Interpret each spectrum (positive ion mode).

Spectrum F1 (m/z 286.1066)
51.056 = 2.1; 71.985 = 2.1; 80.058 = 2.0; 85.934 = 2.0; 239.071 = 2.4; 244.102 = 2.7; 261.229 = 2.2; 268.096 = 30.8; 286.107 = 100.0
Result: Likely formula C16H15NO4 ([M+H]+, ion C16H16NO4+). Estimated probability 0.96. Observed at 496 s.
Annotated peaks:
- 239.071 = C15H11O3+ (loss of CH5NO)
- 268.096 = C16H14NO3+ (loss of H2O)
- 286.107 = C16H16NO4+ precursor
Chance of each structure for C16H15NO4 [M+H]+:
- Coumarin 343, O=C(O)c1cc2cc3c4c(c2oc1=O)CCCN4CCC3: 46%
- O=C1C=CC2(O)C3Cc4ccc(O)c5c4C2(CCN3)C1O5: 3%
- not listed: 51%

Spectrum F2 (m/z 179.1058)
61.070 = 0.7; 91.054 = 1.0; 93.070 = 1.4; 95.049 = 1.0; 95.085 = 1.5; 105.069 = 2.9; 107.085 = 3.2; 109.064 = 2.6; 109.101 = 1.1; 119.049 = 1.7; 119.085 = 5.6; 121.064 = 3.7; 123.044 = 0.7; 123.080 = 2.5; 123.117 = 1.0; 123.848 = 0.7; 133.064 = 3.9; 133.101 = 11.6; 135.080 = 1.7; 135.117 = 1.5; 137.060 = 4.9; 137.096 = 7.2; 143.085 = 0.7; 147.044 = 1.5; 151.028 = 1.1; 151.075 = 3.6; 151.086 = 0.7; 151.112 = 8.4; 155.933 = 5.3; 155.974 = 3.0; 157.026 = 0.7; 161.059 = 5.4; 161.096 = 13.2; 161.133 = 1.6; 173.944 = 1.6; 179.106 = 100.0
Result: Composition C11H15O2+; not identified further. Possibly formed in the source. Estimated probability 1.00. Observed at 464 s.
Annotated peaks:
- 91.054 = C7H7+ (loss of C4H8O2)
- 93.070 = C7H9+ (loss of C4H6O2)
- 95.049 = C6H7O+ (loss of C5H8O)
- 95.085 = C7H11+ (loss of C4H4O2)
- 105.069 = C8H9+ (loss of C3H6O2)
- 107.085 = C8H11+ (loss of C3H4O2)
- 109.064 = C7H9O+ (loss of C4H6O)
- 109.101 = C8H13+ (loss of C3H2O2)
- 119.049 = C8H7O+ (loss of C3H8O)
- 119.085 = C9H11+ (loss of C2H4O2)
- 121.064 = C8H9O+ (loss of C3H6O)
- 123.044 = C7H7O2+ (loss of C4H8)
- 123.080 = C8H11O+ (loss of C3H4O)
- 123.117 = C9H15+ (loss of C2O2)
- 133.064 = C9H9O+ (loss of C2H6O)
- 133.101 = C10H13+ (loss of CH2O2)
- 135.080 = C9H11O+ (loss of C2H4O)
- 135.117 = C10H15+ (loss of CO2)
- 137.060 = C8H9O2+ (loss of C3H6)
- 137.096 = C9H13O+ (loss of C2H2O)
- 143.085 = C11H11+ (loss of 2 H2O)
- 151.075 = C9H11O2+ (loss of C2H4)
- 151.112 = C10H15O+ (loss of CO)
- 161.096 = C11H13O+ (loss of H2O)
- 179.106 = C11H15O2+ precursor

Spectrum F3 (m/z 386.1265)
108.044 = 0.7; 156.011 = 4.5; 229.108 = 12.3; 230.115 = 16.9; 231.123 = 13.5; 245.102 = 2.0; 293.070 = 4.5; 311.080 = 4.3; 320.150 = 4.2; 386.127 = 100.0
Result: Likely formula C18H19N5O3S ([M+H]+, ion C18H20N5O3S+). Estimated probability 0.98. Observed at 520 s.
Annotated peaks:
- 108.044 = C6H6NO+
- 156.011 = C6H6NO2S+
- 229.108 = C12H13N4O+
- 230.115 = C12H14N4O+•
- 231.123 = C12H15N4O+
- 245.102 = C12H13N4O2+
- 293.070 = C12H13N4O3S+ (loss of C6H7N)
- 320.150 = C18H18N5O+ (loss of H2O2S)
- 386.127 = C18H20N5O3S+ precursor
Chance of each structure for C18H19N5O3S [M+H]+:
- Nc1ccc(S(=O)(=O)Nc2nc3ccccc3nc2N2CCOCC2)cc1: 11%
- not listed: 89%

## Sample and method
Instrument: LTQ Orbitrap Elite
Study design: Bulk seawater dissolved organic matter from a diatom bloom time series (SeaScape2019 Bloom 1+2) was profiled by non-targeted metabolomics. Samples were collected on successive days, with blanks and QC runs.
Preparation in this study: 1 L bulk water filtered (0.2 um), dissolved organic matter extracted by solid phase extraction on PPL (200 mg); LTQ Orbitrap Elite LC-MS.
Run type: pooled QC
Data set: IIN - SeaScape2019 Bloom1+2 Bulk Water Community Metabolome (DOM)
